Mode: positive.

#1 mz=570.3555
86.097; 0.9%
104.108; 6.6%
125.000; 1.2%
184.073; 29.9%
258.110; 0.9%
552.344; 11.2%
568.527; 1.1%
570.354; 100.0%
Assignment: Assigned ions: 552.344 C30H51NO6P+, 184.073 C5H15NO4P+. LPC 22:5, C30H52NO7P, [M+H]+; lysophosphatidylcholine by its class-specific fragments. Elutes at 1.5 min.

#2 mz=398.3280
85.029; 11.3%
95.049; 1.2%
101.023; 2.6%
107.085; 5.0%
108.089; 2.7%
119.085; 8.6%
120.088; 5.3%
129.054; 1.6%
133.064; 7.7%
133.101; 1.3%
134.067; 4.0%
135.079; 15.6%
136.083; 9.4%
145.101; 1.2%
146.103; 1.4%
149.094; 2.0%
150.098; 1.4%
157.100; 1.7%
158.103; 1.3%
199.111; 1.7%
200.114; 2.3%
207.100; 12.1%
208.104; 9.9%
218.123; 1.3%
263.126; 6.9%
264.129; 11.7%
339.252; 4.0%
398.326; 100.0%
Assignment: acylcarnitine; CAR 16:1; C23H43NO4; [M+H]+. Elutes at 1.2 min.

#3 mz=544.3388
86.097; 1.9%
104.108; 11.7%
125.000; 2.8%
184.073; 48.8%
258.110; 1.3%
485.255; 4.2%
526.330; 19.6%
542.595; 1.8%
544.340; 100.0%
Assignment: Fragments are those of a lysophosphatidylcholine. Mass fits LPC 20:4, C28H50NO7P, as [M+H]+. Elutes at 1.4 min.

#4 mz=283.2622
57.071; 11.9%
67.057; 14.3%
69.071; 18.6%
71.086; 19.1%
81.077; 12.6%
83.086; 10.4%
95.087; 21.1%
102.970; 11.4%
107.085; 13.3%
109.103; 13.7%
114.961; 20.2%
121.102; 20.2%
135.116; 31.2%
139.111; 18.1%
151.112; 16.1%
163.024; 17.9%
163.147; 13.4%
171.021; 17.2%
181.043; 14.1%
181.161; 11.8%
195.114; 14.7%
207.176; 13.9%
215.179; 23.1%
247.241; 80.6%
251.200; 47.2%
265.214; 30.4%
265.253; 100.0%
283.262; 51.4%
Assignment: Ion formula C18H35O2+; adduct and structure open. Elutes at 1.1 min.

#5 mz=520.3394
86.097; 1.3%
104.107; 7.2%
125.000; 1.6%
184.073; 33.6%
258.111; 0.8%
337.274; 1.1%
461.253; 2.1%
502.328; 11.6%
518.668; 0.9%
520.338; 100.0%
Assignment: Level 3: LPC 18:2 | C26H50NO7P | [M+H]+. Elutes at 1.5 min.

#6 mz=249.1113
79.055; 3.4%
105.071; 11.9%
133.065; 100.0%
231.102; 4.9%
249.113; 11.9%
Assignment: Fragment formulas: 231.102 C14H15O3+, 133.065 C9H9O+, 105.071 C8H9+. Ion formula C14H17O4+; adduct and structure open. Elutes at 1.3 min.

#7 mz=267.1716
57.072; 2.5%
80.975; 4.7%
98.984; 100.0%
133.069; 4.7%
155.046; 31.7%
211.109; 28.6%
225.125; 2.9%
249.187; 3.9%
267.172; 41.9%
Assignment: Assigned ions: 155.046 C4H12O4P+, 98.984 H4O4P+. C12H27O4P, seen as [M+H]+; assigned to Tributyl phosphate, CCCCOP(=O)(OCCCC)OCCCC. Class: Organic phosphoric acids and derivatives. Elutes at 1.2 min.
Candidates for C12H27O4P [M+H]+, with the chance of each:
- Tributyl phosphate, CCCCOP(=O)(OCCCC)OCCCC (0.92)
- other (0.08)

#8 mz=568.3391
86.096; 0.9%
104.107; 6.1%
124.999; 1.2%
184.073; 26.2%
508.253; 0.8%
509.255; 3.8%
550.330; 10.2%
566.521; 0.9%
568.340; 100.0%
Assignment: Level 3: LPC 22:6 | C30H50NO7P | [M+H]+. Elutes at 1.3 min.

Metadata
Organism: Ovis aries
Study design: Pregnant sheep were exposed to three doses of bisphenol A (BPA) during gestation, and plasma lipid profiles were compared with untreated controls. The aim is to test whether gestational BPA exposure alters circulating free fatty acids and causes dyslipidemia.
Dose: low
Treatment: gestational BPA
Material: plasma
Data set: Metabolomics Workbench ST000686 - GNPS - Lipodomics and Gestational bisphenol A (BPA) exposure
